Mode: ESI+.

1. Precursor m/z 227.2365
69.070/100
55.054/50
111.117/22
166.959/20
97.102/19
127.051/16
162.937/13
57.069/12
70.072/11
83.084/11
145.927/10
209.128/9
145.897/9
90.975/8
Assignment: Fragment formulas: 69.070 C5H9+, 55.054 C4H7+. The ion is C15H31O+. Confidence 1.00. RT = 0.3 min

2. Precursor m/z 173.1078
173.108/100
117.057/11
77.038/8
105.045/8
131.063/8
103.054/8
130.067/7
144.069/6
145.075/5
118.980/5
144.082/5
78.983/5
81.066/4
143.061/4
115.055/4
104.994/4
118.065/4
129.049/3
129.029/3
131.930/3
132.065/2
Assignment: The ion is C11H13N2+. Confidence 0.91. RT = 0.5 min

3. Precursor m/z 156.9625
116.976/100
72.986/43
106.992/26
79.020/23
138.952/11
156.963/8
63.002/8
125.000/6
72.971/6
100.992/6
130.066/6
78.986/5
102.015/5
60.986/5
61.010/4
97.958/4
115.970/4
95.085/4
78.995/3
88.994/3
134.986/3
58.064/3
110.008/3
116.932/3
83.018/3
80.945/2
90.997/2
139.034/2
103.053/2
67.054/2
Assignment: Unknown. RT = 0.7 min

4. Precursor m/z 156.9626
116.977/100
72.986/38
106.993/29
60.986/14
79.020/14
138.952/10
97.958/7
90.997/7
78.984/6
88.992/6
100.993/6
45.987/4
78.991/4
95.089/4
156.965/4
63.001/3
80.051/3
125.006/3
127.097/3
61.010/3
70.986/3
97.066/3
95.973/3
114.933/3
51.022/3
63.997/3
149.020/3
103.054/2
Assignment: No confident match or formula. RT = 0.7 min

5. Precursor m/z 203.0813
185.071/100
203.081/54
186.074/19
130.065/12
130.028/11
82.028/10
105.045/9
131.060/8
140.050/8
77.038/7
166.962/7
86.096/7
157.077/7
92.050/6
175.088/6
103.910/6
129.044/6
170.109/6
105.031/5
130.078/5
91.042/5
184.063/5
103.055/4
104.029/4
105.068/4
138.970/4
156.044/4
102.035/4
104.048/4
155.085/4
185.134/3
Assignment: Losses: H2O (water) to 185.071. Tentative: Vasicinone (C11H10N2O2, [M+H]+), O=c1c2ccccc2nc2n1CCC2O, or a close isomer. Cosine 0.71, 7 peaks. RT = 0.7 min

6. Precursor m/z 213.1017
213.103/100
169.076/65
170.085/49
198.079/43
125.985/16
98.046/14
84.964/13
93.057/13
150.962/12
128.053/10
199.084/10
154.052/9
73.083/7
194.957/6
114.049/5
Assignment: Ion C13H13N2O+, likely [M+H]+ of C13H12N2O; structure open. Confidence 0.93. RT = 0.9 min.
Structure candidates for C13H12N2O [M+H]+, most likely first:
- Harmine, COc1ccc2c(c1)[nH]c1c(C)nccc12: 39%
- 6-Methoxyharman, COc1ccc2[nH]c3c(C)nccc3c2c1: 6%
- other: 55%

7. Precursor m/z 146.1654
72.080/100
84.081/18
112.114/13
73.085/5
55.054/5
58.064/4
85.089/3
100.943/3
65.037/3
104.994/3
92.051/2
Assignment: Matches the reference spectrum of spermidine. Formula C7H19N3, ion [M+H]+, structure NCCCCNCCCN. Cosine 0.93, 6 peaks. RT = 1.0 min

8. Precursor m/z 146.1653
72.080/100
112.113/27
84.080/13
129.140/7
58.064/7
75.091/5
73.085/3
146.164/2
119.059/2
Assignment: Fragment formulas: 72.080 C4H10N+, 58.064 C3H8N+. Putatively spermidine (C7H19N3, [M+H]+): NCCCCNCCCN. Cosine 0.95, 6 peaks. RT = 1.0 min

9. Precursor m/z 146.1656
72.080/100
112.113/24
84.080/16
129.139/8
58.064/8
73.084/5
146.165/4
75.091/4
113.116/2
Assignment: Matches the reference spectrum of spermidine. Formula C7H19N3, ion [M+H]+, structure NCCCCNCCCN. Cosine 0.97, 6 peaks. RT = 1.0 min

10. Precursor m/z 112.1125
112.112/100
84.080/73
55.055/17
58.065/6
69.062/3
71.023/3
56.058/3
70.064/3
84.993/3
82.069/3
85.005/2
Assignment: Assigned ions: 84.080 C5H10N+, 58.065 C3H8N+, 55.055 C4H7+. The ion is C7H14N+. May be an in-source fragment. Confidence 1.00. RT = 1.0 min

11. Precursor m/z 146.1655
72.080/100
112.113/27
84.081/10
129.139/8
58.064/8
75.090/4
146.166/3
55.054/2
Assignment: Neutral losses: H3N (ammonia) to 129.139. Neutral formula C7H19N3 ([M+H]+); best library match spermidine, SMILES NCCCCNCCCN. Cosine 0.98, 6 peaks. RT = 1.0 min

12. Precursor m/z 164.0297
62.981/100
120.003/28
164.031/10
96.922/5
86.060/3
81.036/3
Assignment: No annotation. RT = 1.2 min

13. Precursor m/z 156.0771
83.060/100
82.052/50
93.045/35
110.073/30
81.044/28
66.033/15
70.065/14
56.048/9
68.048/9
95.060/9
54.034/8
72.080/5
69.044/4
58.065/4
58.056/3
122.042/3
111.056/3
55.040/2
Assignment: Fragment formulas: 93.045 C5H5N2+, 83.060 C4H7N2+, 81.044 C4H5N2+. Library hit: histidine; C6H9N3O2; [M+H]+; NC(Cc1c[nH]cn1)C(=O)O. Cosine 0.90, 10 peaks. RT = 1.2 min

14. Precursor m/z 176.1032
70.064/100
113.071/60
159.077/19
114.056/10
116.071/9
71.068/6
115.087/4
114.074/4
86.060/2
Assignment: Peaks explained: 159.077 C6H11N2O3+, 116.071 C5H10NO2+, 115.087 C5H11N2O+, 114.056 C5H8NO2+, 113.071 C5H9N2O+, 70.064 C4H8N+. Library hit: Citrulline; C6H13N3O3; [M+H]+; N(CCCC(N)C(=O)O)C(N)=O. RT = 1.2 min

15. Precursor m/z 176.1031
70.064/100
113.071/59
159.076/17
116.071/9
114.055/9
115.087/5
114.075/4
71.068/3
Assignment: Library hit: Citrulline; C6H13N3O3; [M+H]+; NC(=O)NCCCC(N)C(=O)O. RT = 1.2 min

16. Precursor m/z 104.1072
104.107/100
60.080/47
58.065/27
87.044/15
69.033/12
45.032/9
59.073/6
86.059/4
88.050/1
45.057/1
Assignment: C5H14NO, seen as [M]+; assigned to Choline, C[N+](C)(C)CCO. Confidence 0.93. RT = 1.2 min.
Structure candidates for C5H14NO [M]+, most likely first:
- Choline, C[N+](C)(C)CCO: 93%
- other: 7%

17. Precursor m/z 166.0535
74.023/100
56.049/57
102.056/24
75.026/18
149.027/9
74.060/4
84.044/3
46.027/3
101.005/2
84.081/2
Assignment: Methionine sulfoxide, C5H11NO3S, [M+H]+, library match (level 2). SMILES C[S+]([O-])CCC(N)C(=O)O. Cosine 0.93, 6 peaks. RT = 1.2 min

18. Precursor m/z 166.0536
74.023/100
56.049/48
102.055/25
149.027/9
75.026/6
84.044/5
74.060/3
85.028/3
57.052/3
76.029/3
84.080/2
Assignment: [M+H]+, C5H11NO3S, C(=O)(O)C(N)CC[S+](C)[O-], Methionine sulfoxide [level 2]. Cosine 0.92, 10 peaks. RT = 1.2 min

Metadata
Source: Pseudomonas aeruginosa
Instrument: timsTOF Pro
Material: bacterial cell pellet
Medium: LB medium
Strain: isolate ZG316717
Method: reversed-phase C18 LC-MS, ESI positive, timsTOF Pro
Extract: methanol
Time: grown to OD600 about 2
Study: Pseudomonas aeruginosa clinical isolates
Keywords: Pseudomonas aeruginosa
Accession: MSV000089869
